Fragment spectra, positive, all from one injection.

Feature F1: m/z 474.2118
69.0705 5% [C5H9+]
91.0548 5% [C7H7+]
108.0446 8% [C6H6NO+]
143.0855 5% [C11H11+]
148.1120 8% [C10H14N+]
152.1067 6% [C9H14NO+]
157.1011 5% [C12H13+]
159.0807 4% [C11H11O+]
167.0853 14% [C13H11+]
169.1013 6% [C13H13+]
176.1068 29% [C11H14NO+]
185.0961 16% [C13H13O+]
194.1177 7% [C11H16NO2+]
198.1117 5% [C10H16NO3+]
231.1018 6% [C14H15O3+]
249.1120 10% [C14H17O4+]
372.1441 11% [C20H22NO6+]
382.2004 13% [C23H28NO4+]
400.2113 22% [C23H30NO5+]
428.2064 83% [C24H30NO6+]
446.2180 9% [C24H32NO7+]
474.2118 100% [C25H32NO8+ precursor]
Call: Composition C25H32NO8+; not identified further. (p = 0.99). Collision energy 27.5.

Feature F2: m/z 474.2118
69.0705 6% [C5H9+]
80.0499 4% [C5H6N+]
108.0446 10% [C6H6NO+]
131.0855 4% [C10H11+]
143.0853 6% [C11H11+]
148.1117 7% [C10H14N+]
152.1071 5% [C9H14NO+]
157.1013 5% [C12H13+]
167.0853 12% [C13H11+]
169.1008 5% [C13H13+]
176.1068 27% [C11H14NO+]
185.0960 16% [C13H13O+]
194.1174 6% [C11H16NO2+]
198.1120 5% [C10H16NO3+]
231.1014 5% [C14H15O3+]
249.1119 8% [C14H17O4+]
372.1434 11% [C20H22NO6+]
382.2008 11% [C23H28NO4+]
400.2115 19% [C23H30NO5+]
428.2064 81% [C24H30NO6+]
446.2170 9% [C24H32NO7+]
474.2117 100% [C25H32NO8+ precursor]
Call: Composition C25H32NO8+; not identified further. (p = 0.99). Collision energy 27.5.

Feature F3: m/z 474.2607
55.0550 9% [C4H7+]
57.0343 8% [C3H5O+]
67.0549 21% [C5H7+]
69.0705 8% [C5H9+]
79.0548 27% [C6H7+]
81.0340 7% [C5H5O+]
81.0704 18% [C6H9+]
91.0546 26% [C7H7+]
93.0703 26% [C7H9+]
95.0495 6% [C6H7O+]
95.0859 14% [C7H11+]
105.0701 23% [C8H9+]
107.0858 12% [C8H11+]
117.0699 7% [C9H9+]
119.0856 14% [C9H11+]
121.1012 9% [C9H13+]
131.0855 7% [C10H11+]
133.1010 10% [C10H13+]
135.1164 5% [C10H15+]
145.1011 5% [C11H13+]
147.1166 7% [C11H15+]
333.2418 100% [C21H33O3+]
Call: LPE 18:4, C23H40NO7P, [M+H]+; lysophosphatidylethanolamine by its class-specific fragments. Collision energy 27.5.

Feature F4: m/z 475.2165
69.0342 15% [C4H5O+]
70.0658 8%
71.0498 29% [C4H7O+]
81.0340 13% [C5H5O+]
85.0288 22% [C4H5O2+]
85.0654 8% [C5H9O+]
87.0082 9% [C3H3O3+]
97.0286 9% [C5H5O2+]
99.0444 100% [C5H7O2+]
107.0858 14% [C8H11+]
109.0287 9% [C6H5O2+]
109.1014 8% [C8H13+]
123.0806 13% [C8H11O+]
123.1170 10% [C9H15+]
127.0389 15% [C6H7O3+]
133.1012 10% [C10H13+]
159.0288 6% [C6H7O5+]
169.1220 17% [C10H17O2+]
173.1323 7% [C13H17+]
183.1377 23% [C11H19O2+]
209.1534 14% [C13H21O2+]
227.1638 79% [C13H23O3+]
Call: Ion C22H35O11+, likely [M+H]+ of C22H34O11; structure open. (p = 0.82). Collision energy 27.5.

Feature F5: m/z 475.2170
55.0550 23% [C4H7+]
67.0549 33% [C5H7+]
69.0342 27% [C4H5O+]
81.0341 27% [C5H5O+]
81.0706 13% [C6H9+]
83.0497 95% [C5H7O+]
85.0290 55% [C4H5O2+]
87.0081 22% [C3H3O3+]
95.0860 35% [C7H11+]
97.0288 21% [C5H5O2+]
105.0184 16% [C3H5O4+]
107.0857 26% [C8H11+]
109.0288 29% [C6H5O2+]
109.1014 86% [C8H13+]
121.1010 13% [C9H13+]
123.0805 15% [C8H11O+]
125.0960 15% [C8H13O+]
127.0390 33% [C6H7O3+]
145.0497 17% [C6H9O4+]
179.1428 98% [C12H19O+]
209.1534 100% [C13H21O2+]
227.1640 16% [C13H23O3+]
Call: Ion C22H35O11+, likely [M+H]+ of C22H34O11; structure open. (p = 0.91). Collision energy 27.5.

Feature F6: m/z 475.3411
67.0549 5% [C5H7+]
69.0705 2%
81.0704 6% [C6H9+]
93.0702 2%
95.0859 5% [C7H11+]
109.1014 7% [C8H13+]
119.0857 2%
137.0960 11% [C9H13O+]
149.0959 2%
165.0909 100% [C10H13O2+]
205.1222 7% [C13H17O2+]
Call: Composition C29H47O5+; not identified further. Likely class: Prenol lipids. (p = 0.99). Collision energy 27.5.

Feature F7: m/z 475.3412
55.0549 2%
67.0550 7% [C5H7+]
69.0706 3%
79.0548 4%
81.0705 9% [C6H9+]
85.0289 2%
91.0545 3%
93.0703 5% [C7H9+]
95.0859 9% [C7H11+]
105.0701 2%
107.0493 2%
107.0859 3%
109.1013 9% [C8H13+]
119.0856 4% [C9H11+]
121.0648 4%
121.1014 2%
137.0959 11% [C9H13O+]
149.0960 4%
151.0753 4% [C9H11O2+]
165.0909 100% [C10H13O2+]
205.1222 6% [C13H17O2+]
269.1167 3%
Call: Composition C29H47O5+; not identified further. Likely class: Prenol lipids. (p = 0.99). Collision energy 27.5.

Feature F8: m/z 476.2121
55.0187 12% [C3H3O+]
57.0343 17% [C3H5O+]
61.0292 13% [C2H5O2+]
69.0342 30% [C4H5O+]
73.0290 100% [C3H5O2+]
81.0340 8% [C5H5O+]
81.0702 7% [C6H9+]
85.0289 74% [C4H5O2+]
87.0445 7% [C4H7O2+]
97.0287 57% [C5H5O2+]
105.0702 13% [C8H9+]
115.0391 36% [C5H7O3+]
127.0389 22% [C6H7O3+]
133.0495 32% [C5H9O4+]
133.0645 15% [C9H9O+]
137.0596 21% [C8H9O2+]
145.0494 29% [C6H9O4+]
154.0860 6% [C8H12NO2+]
163.0599 7% [C6H11O5+]
165.0908 45% [C10H13O2+]
296.2574 12%
314.2684 18%
Call: Ion C21H34NO11+, likely [M+NH4]+ of C21H30O11; structure open. Likely class: Organooxygen compounds. (p = 0.96). Collision energy 27.5.
Possible structures for C21H30O11 [M+NH4]+ (probability): Gein, C=CCc1ccc(OC2OC(COC3OCC(O)C(O)C3O)C(O)C(O)C2O)c(OC)c1, p=44%; not listed, p=56%

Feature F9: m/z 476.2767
55.0550 14% [C4H7+]
57.0342 5% [C3H5O+]
62.0608 34% [C2H8NO+]
67.0549 47% [C5H7+]
69.0705 13% [C5H9+]
79.0548 29% [C6H7+]
81.0704 39% [C6H9+]
91.0547 19% [C7H7+]
93.0703 30% [C7H9+]
95.0859 29% [C7H11+]
98.0605 11% [C5H8NO+]
98.9845 14% [H4O4P+]
105.0701 9% [C8H9+]
107.0856 15% [C8H11+]
109.1014 8% [C8H13+]
119.0855 8% [C9H11+]
121.1013 10% [C9H13+]
131.0855 5% [C10H11+]
133.1012 7% [C10H13+]
261.2214 7% [C18H29O+]
304.2629 100% [C20H34NO+]
335.2576 98% [C21H35O3+]
Call: [M+H]+ of LPE 18:3, C23H42NO7P (rule-based lipid annotation). Double-bond position and branching are not determined. Collision energy 27.5.

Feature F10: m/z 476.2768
55.0550 8% [C4H7+]
57.0343 8% [C3H5O+]
67.0549 32% [C5H7+]
69.0706 7% [C5H9+]
79.0548 16% [C6H7+]
81.0705 28% [C6H9+]
83.0861 3%
91.0546 8% [C7H7+]
93.0703 17% [C7H9+]
95.0496 2%
95.0859 20% [C7H11+]
105.0700 5% [C8H9+]
107.0858 7% [C8H11+]
109.1014 8% [C8H13+]
119.0857 3%
121.1013 6% [C9H13+]
123.1169 2%
133.1013 2%
135.1165 3%
304.2637 3%
335.2575 100% [C21H35O3+]
336.2607 5%
Call: Level 3: LPE 18:3 | C23H42NO7P | [M+H]+. Double-bond position and branching are not determined. Collision energy 27.5.

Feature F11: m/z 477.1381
67.0549 3%
81.0703 2%
85.0765 14%
97.0288 6% [C5H5O2+]
109.1013 6% [C8H13+]
137.0959 11% [C9H13O+]
165.0908 10% [C10H13O2+]
198.0670 4%
226.0621 4%
254.0570 24% [C15H10O4+•]
271.0591 3%
281.0437 6% [C16H9O5+]
282.0519 10%
283.0597 2%
297.1330 2%
299.0543 8% [C16H11O6+]
300.0625 9%
315.0856 100% [C17H15O6+]
316.0891 3%
477.1345 4% [C23H25O11+ precursor]
Call: [M+H]+ of C23H24O11: linaroside, COc1ccc(-c2cc(=O)c3c(O)c(OC)c(OC4OC(CO)C(O)C(O)C4O)cc3o2)cc1, or an isomer much like it. Likely class: Flavonoids. (p = 0.94). Collision energy 27.5.

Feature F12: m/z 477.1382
67.0549 2%
97.0288 8% [C5H5O2+]
109.1014 7% [C8H13+]
137.0959 11% [C9H13O+]
165.0910 8% [C10H13O2+]
198.0673 5%
226.0623 4%
254.0571 24% [C15H10O4+•]
271.0598 3%
281.0443 5% [C16H9O5+]
282.0518 11% [C16H10O5+•]
283.0591 2%
286.0463 2%
299.0547 8% [C16H11O6+]
300.0623 9%
315.0857 100% [C17H15O6+]
316.0892 4%
Call: [M+H]+ of C23H24O11: linaroside, COc1ccc(-c2cc(=O)c3c(O)c(OC)c(OC4OC(CO)C(O)C(O)C4O)cc3o2)cc1, or an isomer much like it. Likely class: Flavonoids. (p = 0.95). Collision energy 27.5.

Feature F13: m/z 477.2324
55.0550 71% [C4H7+]
67.0549 68% [C5H7+]
69.0706 31% [C5H9+]
79.0548 60% [C6H7+]
81.0341 45% [C5H5O+]
81.0704 64% [C6H9+]
83.0496 38% [C5H7O+]
83.0860 40% [C6H11+]
91.0546 53% [C7H7+]
93.0702 42% [C7H9+]
95.0495 36% [C6H7O+]
95.0858 36% [C7H11+]
97.1015 41% [C7H13+]
105.0702 40% [C8H9+]
107.0858 48% [C8H11+]
109.1013 46% [C8H13+]
125.0960 35% [C8H13O+]
211.1690 72% [C13H23O2+]
229.1794 100% [C13H25O3+]
367.2266 39%
385.2366 67%
459.2731 55%
Call: Ion C22H37O11+, likely [M+H]+ of C22H36O11; structure open. (p = 0.90). Collision energy 27.5.

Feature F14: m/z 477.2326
55.0550 34% [C4H7+]
67.0550 35% [C5H7+]
69.0341 26% [C4H5O+]
69.0706 22% [C5H9+]
79.0548 27% [C6H7+]
81.0341 24% [C5H5O+]
81.0704 38% [C6H9+]
83.0497 25% [C5H7O+]
83.0861 26% [C6H11+]
85.0290 24% [C4H5O2+]
91.0546 24% [C7H7+]
93.0702 22% [C7H9+]
95.0859 25% [C7H11+]
105.0702 24% [C8H9+]
107.0857 32% [C8H11+]
109.1014 56% [C8H13+]
151.0752 44% [C9H11O2+]
165.0909 23% [C10H13O2+]
169.1223 27% [C10H17O2+]
211.1690 70% [C13H23O2+]
229.1796 100% [C13H25O3+]
385.2362 26%
Call: Ion C22H37O11+, likely [M+H]+ of C22H36O11; structure open. (p = 0.92). Collision energy 27.5.

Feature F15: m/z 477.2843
55.0550 63% [C4H7+]
67.0549 80% [C5H7+]
69.0705 30% [C5H9+]
79.0548 69% [C6H7+]
81.0341 40% [C5H5O+]
81.0704 94% [C6H9+]
83.0860 34% [C6H11+]
91.0547 64% [C7H7+]
93.0703 63% [C7H9+]
95.0496 34% [C6H7O+]
95.0860 57% [C7H11+]
97.1016 44% [C7H13+]
105.0702 46% [C8H9+]
107.0494 38% [C7H7O+]
107.0858 48% [C8H11+]
109.1013 35% [C8H13+]
119.0856 35% [C9H11+]
125.0960 31% [C8H13O+]
367.2251 32% [C24H31O3+]
385.2366 57% [C24H33O4+]
459.2720 55% [C27H39O6+]
477.2841 100% [C27H41O7+ precursor]
Call: Composition C27H41O7+; not identified further. (p = 0.97). Collision energy 27.5.

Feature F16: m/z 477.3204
55.0550 3%
67.0549 8% [C5H7+]
79.0547 3%
81.0704 7% [C6H9+]
91.0544 2%
93.0702 3%
95.0859 12% [C7H11+]
105.0701 3%
109.1013 9% [C8H13+]
123.0805 11% [C8H11O+]
123.1169 5% [C9H15+]
137.0958 2%
151.0751 100% [C9H11O2+]
161.0961 3%
165.0908 3%
175.1118 4%
177.0906 2%
191.1064 7% [C12H15O2+]
205.1221 4% [C13H17O2+]
303.1947 3%
395.2948 2%
413.3044 4% [C27H41O3+]
Call: Composition C28H45O6+; not identified further. Likely class: Prenol lipids. (p = 1.00). Collision energy 27.5.

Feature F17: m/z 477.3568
55.0550 65% [C4H7+]
67.0549 82% [C5H7+]
69.0706 30% [C5H9+]
79.0549 73% [C6H7+]
81.0704 88% [C6H9+]
83.0860 20% [C6H11+]
91.0547 30% [C7H7+]
93.0703 65% [C7H9+]
95.0859 96% [C7H11+]
97.1016 38% [C7H13+]
105.0701 27% [C8H9+]
107.0857 45% [C8H11+]
109.1013 22% [C8H13+]
119.0856 23% [C9H11+]
121.1013 28% [C9H13+]
125.0962 36% [C8H13O+]
133.1012 22% [C10H13+]
135.1167 25% [C10H15+]
149.1325 17% [C11H17+]
385.3102 17% [C26H41O2+]
459.3458 18% [C29H47O4+]
477.3582 100% [C29H49O5+ precursor]
Call: Composition C29H49O5+; not identified further. (p = 0.99). Collision energy 27.5.

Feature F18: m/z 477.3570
55.0550 85% [C4H7+]
67.0549 86% [C5H7+]
69.0705 28% [C5H9+]
79.0548 71% [C6H7+]
81.0705 94% [C6H9+]
83.0861 38% [C6H11+]
91.0546 35% [C7H7+]
93.0703 62% [C7H9+]
95.0859 91% [C7H11+]
97.1015 43% [C7H13+]
105.0702 25% [C8H9+]
107.0858 52% [C8H11+]
109.1016 25% [C8H13+]
119.0857 15% [C9H11+]
121.1012 26% [C9H13+]
125.0962 37% [C8H13O+]
131.0854 13% [C10H11+]
133.1013 18% [C10H13+]
135.1168 21% [C10H15+]
149.1325 14% [C11H17+]
459.3474 14% [C29H47O4+]
477.3573 100% [C29H49O5+ precursor]
Call: Composition C29H49O5+; not identified further. (p = 0.99). Collision energy 27.5.

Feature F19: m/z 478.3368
55.0551 4% [C4H7+]
57.0342 4% [C3H5O+]
61.0292 3% [C2H5O2+]
67.0549 5% [C5H7+]
69.0342 9% [C4H5O+]
69.0706 4% [C5H9+]
73.0291 3% [C3H5O2+]
79.0547 4% [C6H7+]
81.0340 4% [C5H5O+]
81.0705 7% [C6H9+]
85.0290 18% [C4H5O2+]
93.0703 4% [C7H9+]
95.0859 6% [C7H11+]
97.0288 6% [C5H5O2+]
109.0288 3% [C6H5O2+]
127.0389 4% [C6H7O3+]
254.2474 4% [C16H32NO+]
280.2631 13% [C18H34NO+]
298.2737 42% [C18H36NO2+]
316.2842 48% [C18H38NO3+]
317.0653 18%
478.3371 100% [C24H48NO8+ precursor]
Call: Composition C24H48NO8+; not identified further. Likely class: Fatty Acyls. (p = 0.97). Collision energy 27.5.

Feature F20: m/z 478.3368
55.0551 4% [C4H7+]
57.0342 4% [C3H5O+]
61.0292 3% [C2H5O2+]
67.0549 5% [C5H7+]
69.0342 9% [C4H5O+]
69.0706 4% [C5H9+]
73.0291 3% [C3H5O2+]
79.0547 4% [C6H7+]
81.0340 4% [C5H5O+]
81.0705 7% [C6H9+]
85.0290 18% [C4H5O2+]
93.0703 4% [C7H9+]
95.0859 6% [C7H11+]
97.0288 6% [C5H5O2+]
109.0288 3% [C6H5O2+]
127.0389 4% [C6H7O3+]
254.2474 4% [C16H32NO+]
280.2631 13% [C18H34NO+]
298.2737 42% [C18H36NO2+]
316.2842 48% [C18H38NO3+]
317.0653 18%
478.3371 100% [C24H48NO8+ precursor]
Call: Composition C24H48NO8+; not identified further. Likely class: Fatty Acyls. (p = 0.97). Collision energy 27.5.

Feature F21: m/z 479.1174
69.0342 4% [C4H5O+]
85.0289 11% [C4H5O2+]
97.0287 4% [C5H5O2+]
145.0494 2% [C6H9O4+]
153.0179 9% [C7H5O4+]
229.0491 4% [C13H9O4+]
246.0520 2%
257.0441 3% [C14H9O5+]
274.0467 4%
285.0389 5% [C15H9O6+]
302.0416 15% [C15H10O7+•]
317.0650 100% [C16H13O7+]
318.0692 2%
Call: Putatively Isorhamnetin-3-O-glucoside (C22H22O12, [M+H]+): COc1cc(-c2oc3cc(O)cc(O)c3c(=O)c2OC2OC(CO)C(O)C(O)C2O)ccc1O No standard was run, so an isomer is possible. Compound class: Flavonoids. Collision energy 27.5.

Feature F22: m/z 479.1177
69.0342 4% [C4H5O+]
85.0289 8% [C4H5O2+]
97.0289 3% [C5H5O2+]
153.0179 10% [C7H5O4+]
228.0412 2%
229.0491 3% [C13H9O4+]
257.0439 2% [C14H9O5+]
273.0387 2% [C14H9O6+]
274.0467 6%
285.0388 4% [C15H9O6+]
302.0418 15% [C15H10O7+•]
317.0651 100% [C16H13O7+]
318.0686 3%
Call: [M+H]+ of Isorhamnetin-3-O-glucoside (C22H22O12); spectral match. COc1cc(-c2oc3cc(O)cc(O)c3c(=O)c2OC2OC(CO)C(O)C(O)C2O)ccc1O A positional isomer or stereoisomer could give the same spectrum. Class: Phenylpropanoids and polyketides > Flavonoids. Collision energy 27.5.

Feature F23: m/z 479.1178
69.0342 4%
81.0340 2%
85.0289 9% [C4H5O2+]
97.0288 3%
123.0443 2%
127.0388 2%
137.0232 2%
167.0335 4%
196.0515 2%
211.0746 3%
239.0699 4% [C15H11O3+]
243.0650 4%
274.0470 4%
302.0418 3%
317.0651 100% [C16H13O7+]
332.2787 3%
Call: Composition C22H23O12+; not identified further. Likely class: Flavonoids. (p = 1.00). Collision energy 27.5.

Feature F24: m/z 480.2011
91.0546 6% [C7H7+]
93.0703 9% [C7H9+]
103.0545 5% [C8H7+]
108.0445 3%
121.0648 95% [C8H9O+]
131.0852 2%
143.0847 2%
157.1008 4% [C12H13+]
167.0853 6% [C13H11+]
169.1005 3%
185.0963 5% [C13H13O+]
200.0709 2%
200.1066 4% [C13H14NO+]
202.0862 4%
214.0856 3%
228.1014 47% [C14H14NO2+]
318.0688 2%
370.1793 2%
416.1846 5% [C26H26NO4+]
434.1955 23% [C26H28NO5+]
452.2057 15% [C26H30NO6+]
480.2010 100% [C27H30NO7+ precursor]
Call: Composition C27H30NO7+; not identified further. (p = 0.98). Collision energy 27.5.

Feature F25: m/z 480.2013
81.0704 3%
91.0546 7% [C7H7+]
93.0704 9% [C7H9+]
95.0857 3%
103.0545 6% [C8H7+]
108.0447 3%
121.0649 100% [C8H9O+]
157.1012 3%
167.0856 4%
179.1430 4%
200.0703 4% [C12H10NO2+]
200.1071 5% [C13H14NO+]
202.0859 3%
214.0858 5% [C13H12NO2+]
215.1639 7%
228.1015 48% [C14H14NO2+]
318.0683 3%
370.1780 3%
416.1841 5% [C26H26NO4+]
434.1959 24% [C26H28NO5+]
452.2063 27% [C26H30NO6+]
480.2012 67% [C27H30NO7+ precursor]
Call: Composition C27H30NO7+; not identified further. (p = 0.98). Collision energy 27.5.

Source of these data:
Organism listed for the study: Dioscorea bulbifera
Instrument: Q Exactive
Data set: Reference metabolome of Dioscorea bulbifera, several tissues, redundant spectra removed
